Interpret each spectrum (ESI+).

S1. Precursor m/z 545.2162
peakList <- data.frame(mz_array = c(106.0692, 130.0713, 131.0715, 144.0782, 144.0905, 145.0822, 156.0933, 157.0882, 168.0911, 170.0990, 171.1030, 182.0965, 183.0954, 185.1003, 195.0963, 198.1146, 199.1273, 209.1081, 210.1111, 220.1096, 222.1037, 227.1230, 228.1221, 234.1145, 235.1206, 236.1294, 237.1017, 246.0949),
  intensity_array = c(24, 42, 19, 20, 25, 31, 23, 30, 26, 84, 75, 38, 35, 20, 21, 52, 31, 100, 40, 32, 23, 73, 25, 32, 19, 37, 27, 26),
  ion = c(NA, NA, "C6H11O3+", NA, NA, NA, NA, NA, NA, NA, "C9H15O3+", "C13H12N+", NA, NA, "C6H15N2O5+", NA, NA, "C14H13N2+", NA, NA, NA, "C7H19N2O6+", "C11H18NO4+", NA, NA, "C13H18NO3+", "C15H13N2O+", "C10H16NO6+"))
Call: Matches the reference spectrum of cadambine. Formula C27H32N2O10, ion [M+H]+, structure COC(=O)C1=COC(OC2OC(CO)C(O)C(O)C2O)C2C3CN4CCc5c([nH]c6ccccc56)C4(CC12)O3. A positional isomer or stereoisomer could give the same spectrum.

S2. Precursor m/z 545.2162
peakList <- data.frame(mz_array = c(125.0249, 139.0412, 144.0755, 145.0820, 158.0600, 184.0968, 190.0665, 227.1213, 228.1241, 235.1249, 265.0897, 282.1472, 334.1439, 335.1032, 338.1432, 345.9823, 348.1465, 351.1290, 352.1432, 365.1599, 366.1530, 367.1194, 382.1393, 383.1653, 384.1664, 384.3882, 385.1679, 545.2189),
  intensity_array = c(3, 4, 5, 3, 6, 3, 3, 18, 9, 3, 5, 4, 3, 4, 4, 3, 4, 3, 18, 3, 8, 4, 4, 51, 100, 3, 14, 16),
  ion = c(NA, NA, NA, NA, "C10H8NO+", "C9H14NO3+", "C14H8N+", NA, NA, "C16H15N2+", "C10H17O8+", "C18H20NO2+", "C21H20NO3+", NA, "C13H24NO9+", NA, NA, "C14H23O10+ (C13H10N2 lost)", NA, "C19H25O7+ (C8H8N2O3 lost)", "C18H24NO7+ (C9H9NO3 lost)", "C21H19O6+ (C6H14N2O4 lost)", NA, NA, "C18H26NO8+ (C9H7NO2 lost)", NA, NA, "C27H33N2O10+ (precursor)"))
Call: cadambine, C27H32N2O10, [M+H]+, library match (level 2). SMILES O(C)C(=O)C1=COC(OC2OC(CO)C(O)C(O)C2O)C2C3CN4CCc5c([nH]c6ccccc56)C4(CC12)O3 No standard was run, so an isomer is possible.

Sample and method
Sample: material: pure compound standard: Cadambine; method: LC-ESI-QTOF positive mode, C18, MS/MS 30/50/70 eV; run type: standard; extract: methanol
Title: MetaboLights MTBLS142 - GNPS Collected tandem mass spectrometry data on monoterpene indole alkaloids from natural product chemistry research
